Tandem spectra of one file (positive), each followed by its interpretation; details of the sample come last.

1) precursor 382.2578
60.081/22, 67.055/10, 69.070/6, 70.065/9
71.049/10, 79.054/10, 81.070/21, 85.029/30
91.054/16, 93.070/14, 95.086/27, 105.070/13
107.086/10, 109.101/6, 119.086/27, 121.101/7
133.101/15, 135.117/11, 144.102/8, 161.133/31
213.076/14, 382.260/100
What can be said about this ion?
Fragments are those of a acylcarnitine. Mass fits CAR 14:3;O, C21H35NO5, as [M+H]+. Retention 233 s.
Assigned peaks: 382.260 = precursor; 213.076 = C10H13O5+; 161.133 = C12H17+; 144.102 = C7H14NO2+; 135.117 = C10H15+; 119.086 = C9H11+; 109.101 = C8H13+; 107.086 = C8H11+; 105.070 = C8H9+; 95.086 = C7H11+; 93.070 = C7H9+; 91.054 = C7H7+; 85.029 = C4H5O2+; 81.070 = C6H9+; 79.054 = C6H7+; 71.049 = C4H7O+; 70.065 = C4H8N+; 69.070 = C5H9+; 67.055 = C5H7+; 60.081 = C3H10N+

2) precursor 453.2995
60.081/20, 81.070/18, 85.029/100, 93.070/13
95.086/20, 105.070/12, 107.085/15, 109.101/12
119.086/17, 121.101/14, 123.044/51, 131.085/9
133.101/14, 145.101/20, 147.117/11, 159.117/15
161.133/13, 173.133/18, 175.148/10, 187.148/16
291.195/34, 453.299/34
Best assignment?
Ion formula C29H41O4+; adduct and structure open. This ion alone may not settle the call. (p = 0.91). Retention 236 s.
Assigned peaks: 453.299 = precursor; 291.195 = C18H27O3+; 187.148 = C14H19+; 175.148 = C13H19+; 173.133 = C13H17+; 161.133 = C12H17+; 159.117 = C12H15+; 147.117 = C11H15+; 145.101 = C11H13+; 131.085 = C10H11+; 123.044 = C7H7O2+; 119.086 = C9H11+; 109.101 = C8H13+; 107.085 = C8H11+; 105.070 = C8H9+; 95.086 = C7H11+; 93.070 = C7H9+; 85.029 = C4H5O2+; 81.070 = C6H9+

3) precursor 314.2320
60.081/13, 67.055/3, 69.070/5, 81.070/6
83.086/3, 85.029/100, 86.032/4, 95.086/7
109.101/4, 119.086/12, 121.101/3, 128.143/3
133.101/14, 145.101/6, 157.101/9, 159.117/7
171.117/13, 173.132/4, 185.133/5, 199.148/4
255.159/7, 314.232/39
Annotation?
Level 3: CAR 10:1 | C17H31NO4 | [M+H]+. Retention 232 s.
Assigned peaks: 314.232 = precursor; 255.159 = C14H23O4+; 199.148 = C15H19+; 185.133 = C14H17+; 171.117 = C13H15+; 159.117 = C12H15+; 157.101 = C12H13+; 145.101 = C11H13+; 119.086 = C9H11+; 109.101 = C8H13+; 95.086 = C7H11+; 85.029 = C4H5O2+; 81.070 = C6H9+; 69.070 = C5H9+; 60.081 = C3H10N+

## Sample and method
Organism or sample type: Mus musculus
Acquired on: Q Exactive
Preparation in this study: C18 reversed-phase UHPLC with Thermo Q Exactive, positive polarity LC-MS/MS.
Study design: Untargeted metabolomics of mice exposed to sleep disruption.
Treatment: sleep disruption (group not specified)
Strain: C57BL/6N
Method: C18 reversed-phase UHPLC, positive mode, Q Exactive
Dataset: ONR MouseStudy
Accession: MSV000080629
